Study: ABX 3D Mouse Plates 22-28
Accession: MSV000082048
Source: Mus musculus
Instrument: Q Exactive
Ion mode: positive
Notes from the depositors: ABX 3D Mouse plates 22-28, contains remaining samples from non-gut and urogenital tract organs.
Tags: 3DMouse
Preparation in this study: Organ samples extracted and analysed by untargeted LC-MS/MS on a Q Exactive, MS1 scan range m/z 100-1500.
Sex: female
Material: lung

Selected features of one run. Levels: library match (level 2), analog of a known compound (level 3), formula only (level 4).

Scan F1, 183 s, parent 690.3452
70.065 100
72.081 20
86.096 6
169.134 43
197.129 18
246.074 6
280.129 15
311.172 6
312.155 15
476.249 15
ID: Likely formula C32H47N7O10 ([M+H]+, ion C32H48N7O10+). (p = 0.96).
Fragment ions: 312.155: C14H22N3O5+; 311.172: C14H23N4O4+; 280.129: C13H18N3O4+; 246.074: C9H8N7O2+; 197.129: C10H17N2O2+; 169.134: C9H17N2O+; 86.096: C5H12N+; 72.081: C4H10N+; 70.065: C4H8N+
Candidates for C32H47N7O10 [M+H]+, with the chance of each: CC(C)C(N)C(=O)NC(CC(=O)O)C(=O)N1CCCC1C(=O)NC(C(=O)NC(CC(N)=O)C(=O)NC(Cc1ccccc1)C(=O)O)C(C)C (in silico), p=21%; none of these, p=79%

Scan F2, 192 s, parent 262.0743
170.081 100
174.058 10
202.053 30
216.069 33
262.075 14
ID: Best ion formula, uncertain: C10H16NO5S+. (p = 0.75).
Fragment ions: 262.075: C10H16NO5S+ (precursor); 216.069: C9H14NO3S+ (loss of CH2O2); 202.053: C8H12NO3S+ (loss of C2H4O2); 174.058: C7H12NO2S+ (loss of C3H4O3); 170.081: C8H12NO3+ (loss of C2H4O2S)

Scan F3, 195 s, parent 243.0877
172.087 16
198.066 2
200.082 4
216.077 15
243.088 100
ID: lumichrome, Cc1cc2nc3[nH]c(=O)[nH]c(=O)c3nc2cc1C; C12H10N4O2, [M+H]+. No standard was run. (p = 0.95).
Fragment ions: 243.088: C12H11N4O2+ (precursor); 216.077: C11H10N3O2+ (loss of HCN); 200.082: C11H10N3O+ (loss of HNCO); 198.066: C11H8N3O+ (loss of CH3NO); 172.087: C10H10N3+ (loss of C2HNO2)
Candidates for C12H10N4O2 [M+H]+, with the chance of each: lumichrome, Cc1cc2nc3[nH]c(=O)[nH]c(=O)c3nc2cc1C, p=95%; none of these, p=5%

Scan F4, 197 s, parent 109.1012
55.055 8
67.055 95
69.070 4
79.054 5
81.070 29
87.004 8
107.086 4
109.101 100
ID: The ion is C8H13+. (p = 1.00).
Fragment ions: 109.101: C8H13+ (precursor); 81.070: C6H9+ (loss of C2H4); 79.054: C6H7+ (loss of C2H6); 69.070: C5H9+ (loss of C3H4); 67.055: C5H7+ (loss of C3H6); 55.055: C4H7+ (loss of C4H6)

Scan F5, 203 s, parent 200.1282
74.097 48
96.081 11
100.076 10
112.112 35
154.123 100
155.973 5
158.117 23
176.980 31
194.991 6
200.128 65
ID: Likely formula C10H17NO3 ([M+H]+, ion C10H18NO3+). (p = 0.97).
Fragment ions: 200.128: C10H18NO3+ (precursor); 158.117: C8H16NO2+ (loss of C2H2O); 154.123: C9H16NO+ (loss of CH2O2); 112.112: C7H14N+ (loss of C3H4O3); 100.076: C5H10NO+; 96.081: C6H10N+; 74.097: C4H12N+
Candidates for C10H17NO3 [M+H]+, with the chance of each: CC(=O)CC(C)=NC(C(=O)O)C(C)C (in silico), p=15%; none of these, p=85%

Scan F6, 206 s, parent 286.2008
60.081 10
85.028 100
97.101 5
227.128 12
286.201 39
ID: The ion is C15H28NO4+. (p = 1.00).
Fragment ions: 286.201: C15H28NO4+ (precursor); 227.128: C12H19O4+ (loss of C3H9N); 97.101: C7H13+; 85.028: C4H5O2+; 60.081: C3H10N+

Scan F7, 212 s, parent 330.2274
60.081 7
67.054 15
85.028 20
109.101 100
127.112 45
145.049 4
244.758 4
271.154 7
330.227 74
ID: The ion is C17H32NO5+. (p = 1.00).
Fragment ions: 330.227: C17H32NO5+ (precursor); 271.154: C14H23O5+ (loss of C3H9N); 145.049: C6H9O4+; 127.112: C8H15O+; 109.101: C8H13+; 85.028: C4H5O2+; 67.054: C5H7+; 60.081: C3H10N+

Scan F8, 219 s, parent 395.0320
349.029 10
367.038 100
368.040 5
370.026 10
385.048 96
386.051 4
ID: No annotation.

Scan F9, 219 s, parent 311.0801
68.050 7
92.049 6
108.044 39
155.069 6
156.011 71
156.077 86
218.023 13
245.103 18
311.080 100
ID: C12H14N4O4S, seen as [M+H]+. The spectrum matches Sulfadimethoxine, COc1cc(NS(=O)(=O)c2ccc(N)cc2)nc(OC)n1 (MSI level 2). Could also be Sulfadoxine (COc1ncnc(NS(=O)(=O)c2ccc(N)cc2)c1OC).
Fragment ions: 311.080: C12H15N4O4S+ (precursor); 245.103: C12H13N4O2+ (loss of H2O2S); 218.023: C6H8N3O4S+ (loss of C6H7N); 156.077: C6H10N3O2+; 156.011: C6H6NO2S+; 108.044: C6H6NO+; 92.049: C6H6N+

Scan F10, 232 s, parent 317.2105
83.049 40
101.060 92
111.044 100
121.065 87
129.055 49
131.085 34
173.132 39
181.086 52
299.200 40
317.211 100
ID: The ion is C20H29O3+. (p = 1.00).
Fragment ions: 317.211: C20H29O3+ (precursor); 299.200: C20H27O2+ (loss of H2O); 181.086: C10H13O3+; 173.132: C13H17+; 131.085: C10H11+; 129.055: C6H9O3+; 121.065: C8H9O+; 111.044: C6H7O2+; 101.060: C5H9O2+; 83.049: C5H7O+

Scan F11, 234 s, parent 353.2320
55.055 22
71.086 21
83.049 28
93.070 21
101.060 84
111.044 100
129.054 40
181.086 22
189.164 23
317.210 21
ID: The ion is C20H33O5+. (p = 1.00).
Fragment ions: 317.210: C20H29O3+ (loss of 2 H2O); 189.164: C14H21+; 181.086: C10H13O3+; 129.054: C6H9O3+; 111.044: C6H7O2+; 101.060: C5H9O2+; 93.070: C7H9+; 83.049: C5H7O+; 71.086: C5H11+; 55.055: C4H7+

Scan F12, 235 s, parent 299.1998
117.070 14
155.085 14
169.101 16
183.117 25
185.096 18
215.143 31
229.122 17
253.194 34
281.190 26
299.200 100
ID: The ion is C20H27O2+. (p = 1.00) May be an in-source fragment of F10.
Fragment ions: 299.200: C20H27O2+ (precursor); 281.190: C20H25O+ (loss of H2O); 253.194: C19H25+ (loss of CH2O2); 229.122: C15H17O2+ (loss of C5H10); 215.143: C15H19O+ (loss of C5H8O); 185.096: C13H13O+; 183.117: C14H15+; 169.101: C13H13+; 155.085: C12H11+; 117.070: C9H9+

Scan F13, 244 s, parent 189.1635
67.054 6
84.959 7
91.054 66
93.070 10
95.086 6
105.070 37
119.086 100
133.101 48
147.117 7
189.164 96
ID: The ion is C14H21+. (p = 1.00).
Fragment ions: 189.164: C14H21+ (precursor); 147.117: C11H15+ (loss of C3H6); 133.101: C10H13+ (loss of C4H8); 119.086: C9H11+ (loss of C5H10); 105.070: C8H9+ (loss of C6H12); 95.086: C7H11+ (loss of C7H10); 93.070: C7H9+ (loss of C7H12); 91.054: C7H7+ (loss of C7H14); 67.054: C5H7+
Candidates for C14H22O [M+H-H2O]+, with the chance of each: C=CC=CC=CC=CC(O)CCCCC (in silico), p=5%; none of these, p=95%

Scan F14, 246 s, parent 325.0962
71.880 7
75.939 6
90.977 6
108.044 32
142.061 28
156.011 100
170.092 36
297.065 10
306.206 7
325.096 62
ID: Likely formula C13H16N4O4S ([M+H]+, ion C13H17N4O4S+). (p = 0.97).
Fragment ions: 325.096: C13H17N4O4S+ (precursor); 297.065: C11H13N4O4S+ (loss of C2H4); 170.092: C7H12N3O2+; 156.011: C6H6NO2S+; 142.061: C5H8N3O2+; 108.044: C6H6NO+
Candidates for C13H16N4O4S [M+H]+, with the chance of each: CCOc1nc(NS(=O)(=O)c2ccc(N)cc2)cc(OC)n1 (in silico), p=9%; CCOc1cc(NS(=O)(=O)c2ccc(N)cc2)nc(OC)n1 (in silico), p=5%; CCOc1cc(OC)nc(NS(=O)(=O)c2ccc(N)cc2)n1 (in silico), p=3%; none of these, p=83%

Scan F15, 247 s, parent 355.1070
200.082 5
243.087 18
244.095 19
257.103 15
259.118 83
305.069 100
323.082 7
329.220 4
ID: Likely formula C14H18N4O5S ([M+H]+, ion C14H19N4O5S+). (p = 0.96).
Fragment ions: 305.069: C13H13N4O3S+ (loss of CH6O2); 259.118: C13H15N4O2+ (loss of CH4O3S); 257.103: C13H13N4O2+ (loss of CH6O3S); 244.095: C12H12N4O2+•; 243.087: C12H11N4O2+; 200.082: C11H10N3O+

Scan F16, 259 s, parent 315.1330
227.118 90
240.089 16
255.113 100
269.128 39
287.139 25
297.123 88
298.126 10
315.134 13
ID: Likely formula C17H18N2O4 ([M+H]+, ion C17H19N2O4+). (p = 0.99).
Fragment ions: 315.134: C17H19N2O4+ (precursor); 297.123: C17H17N2O3+ (loss of H2O); 287.139: C16H19N2O3+ (loss of CO); 269.128: C16H17N2O2+ (loss of CH2O2); 255.113: C15H15N2O2+ (loss of C2H4O2); 240.089: C14H12N2O2+•; 227.118: C14H15N2O+ (loss of C3H4O3)

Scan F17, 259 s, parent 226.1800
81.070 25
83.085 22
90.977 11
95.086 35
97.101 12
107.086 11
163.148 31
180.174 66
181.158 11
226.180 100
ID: The ion is C13H24NO2+. (p = 1.00).
Fragment ions: 226.180: C13H24NO2+ (precursor); 181.158: C12H21O+ (loss of CH3NO); 180.174: C12H22N+ (loss of CH2O2); 163.148: C12H19+ (loss of CH5NO2); 107.086: C8H11+; 97.101: C7H13+; 95.086: C7H11+; 83.085: C6H11+; 81.070: C6H9+
Candidates, with the chance of each: 13-amino-13-oxotridecanoic acid, NC(=O)CCCCCCCCCCCC(=O)O as [M+H-H2O]+ (in silico), p=9%; azacyclotetradecane-2,14-dione, O=C1CCCCCCCCCCCC(=O)N1 as [M+H]+, p=3%; 12-(methylamino)-12-oxododecanoic acid, CNC(=O)CCCCCCCCCCC(=O)O as [M+H-H2O]+, p=3%; none of these, p=85%

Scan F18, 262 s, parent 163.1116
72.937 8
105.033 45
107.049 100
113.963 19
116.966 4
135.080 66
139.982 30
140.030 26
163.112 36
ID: The ion is C11H15O+. (p = 0.99).
Fragment ions: 163.112: C11H15O+ (precursor); 135.080: C9H11O+ (loss of C2H4); 107.049: C7H7O+ (loss of C4H8); 105.033: C7H5O+ (loss of C4H10)

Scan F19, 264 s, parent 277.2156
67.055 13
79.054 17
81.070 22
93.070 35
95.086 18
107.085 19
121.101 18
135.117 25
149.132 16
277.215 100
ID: The ion is C18H29O2+. (p = 1.00).
Fragment ions: 277.215: C18H29O2+ (precursor); 149.132: C11H17+; 135.117: C10H15+; 121.101: C9H13+; 107.085: C8H11+; 95.086: C7H11+; 93.070: C7H9+; 81.070: C6H9+; 79.054: C6H7+; 67.055: C5H7+

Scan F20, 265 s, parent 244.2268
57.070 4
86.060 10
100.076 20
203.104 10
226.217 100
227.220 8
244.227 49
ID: Likely formula C14H29NO2 ([M+H]+, ion C14H30NO2+). (p = 0.95).
Fragment ions: 244.227: C14H30NO2+ (precursor); 226.217: C14H28NO+ (loss of H2O); 100.076: C5H10NO+; 86.060: C4H8NO+; 57.070: C4H9+

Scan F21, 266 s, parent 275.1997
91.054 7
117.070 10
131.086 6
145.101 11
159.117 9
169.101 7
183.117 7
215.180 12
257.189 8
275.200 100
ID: The ion is C18H27O2+. (p = 0.98).
Fragment ions: 275.200: C18H27O2+ (precursor); 257.189: C18H25O+ (loss of H2O); 215.180: C16H23+ (loss of C2H4O2); 159.117: C12H15+; 145.101: C11H13+; 131.086: C10H11+; 117.070: C9H9+; 91.054: C7H7+

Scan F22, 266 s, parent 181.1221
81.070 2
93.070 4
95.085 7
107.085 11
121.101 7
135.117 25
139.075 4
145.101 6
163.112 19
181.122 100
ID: [M+H]+, C11H16O2, CC1(C)CCCC2(C)OC(=O)C=C12, Dihydroactinidiolide [level 2] A positional isomer or stereoisomer could give the same spectrum.
Fragment ions: 181.122: C11H17O2+ (precursor); 163.112: C11H15O+ (loss of H2O); 145.101: C11H13+ (loss of 2 H2O); 139.075: C8H11O2+ (loss of C3H6); 135.117: C10H15+ (loss of CH2O2); 121.101: C9H13+ (loss of C2H4O2); 107.085: C8H11+ (loss of C3H6O2); 95.085: C7H11+ (loss of C4H6O2); 93.070: C7H9+ (loss of C4H8O2); 81.070: C6H9+

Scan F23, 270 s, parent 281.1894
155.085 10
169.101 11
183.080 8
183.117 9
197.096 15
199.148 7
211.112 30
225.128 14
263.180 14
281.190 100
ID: The ion is C20H25O+. (p = 0.97).
Fragment ions: 281.190: C20H25O+ (precursor); 263.180: C20H23+ (loss of H2O); 225.128: C16H17O+ (loss of C4H8); 211.112: C15H15O+ (loss of C5H10); 199.148: C15H19+ (loss of C5H6O); 197.096: C14H13O+ (loss of C6H12); 183.117: C14H15+ (loss of C6H10O); 183.080: C13H11O+ (loss of C7H14); 169.101: C13H13+; 155.085: C12H11+

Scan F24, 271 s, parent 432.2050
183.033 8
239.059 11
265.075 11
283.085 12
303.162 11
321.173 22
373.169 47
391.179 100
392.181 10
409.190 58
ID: Not annotated.

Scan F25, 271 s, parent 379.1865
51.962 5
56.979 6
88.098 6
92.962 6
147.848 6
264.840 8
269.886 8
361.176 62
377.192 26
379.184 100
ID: Unassigned.

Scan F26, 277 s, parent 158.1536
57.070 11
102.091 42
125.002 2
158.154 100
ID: Likely formula C9H19NO ([M+H]+, ion C9H20NO+). (p = 0.98).
Fragment ions: 158.154: C9H20NO+ (precursor); 102.091: C5H12NO+ (loss of C4H8); 57.070: C4H9+

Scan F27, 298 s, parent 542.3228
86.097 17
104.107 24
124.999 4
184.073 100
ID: Fragments are those of a lysophosphatidylcholine. Mass fits LPC 20:5, C28H48NO7P, as [M+H]+.
Fragment ions: 184.073: C5H15NO4P+; 124.999: C2H6O4P+; 104.107: C5H14NO+; 86.097: C5H12N+

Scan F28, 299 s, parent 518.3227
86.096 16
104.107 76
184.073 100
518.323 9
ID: Level 3: LPC 18:3 | C26H48NO7P | [M+H]+. Double-bond position and branching are not determined.
Fragment ions: 518.323: C26H49NO7P+ (precursor); 184.073: C5H15NO4P+; 104.107: C5H14NO+; 86.096: C5H12N+

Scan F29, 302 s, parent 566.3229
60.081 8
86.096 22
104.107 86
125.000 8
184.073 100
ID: The ion is C28H50NNaO7P+. (p = 0.98).
Fragment ions: 104.107: C5H14NO+; 86.096: C5H12N+; 60.081: C3H10N+

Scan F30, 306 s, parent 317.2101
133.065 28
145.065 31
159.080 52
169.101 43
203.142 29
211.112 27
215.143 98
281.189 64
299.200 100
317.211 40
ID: The ion is C20H29O3+. (p = 1.00).
Fragment ions: 317.211: C20H29O3+ (precursor); 299.200: C20H27O2+ (loss of H2O); 281.189: C20H25O+ (loss of 2 H2O); 215.143: C15H19O+; 203.142: C14H19O+; 169.101: C13H13+; 159.080: C11H11O+; 145.065: C10H9O+; 133.065: C9H9O+
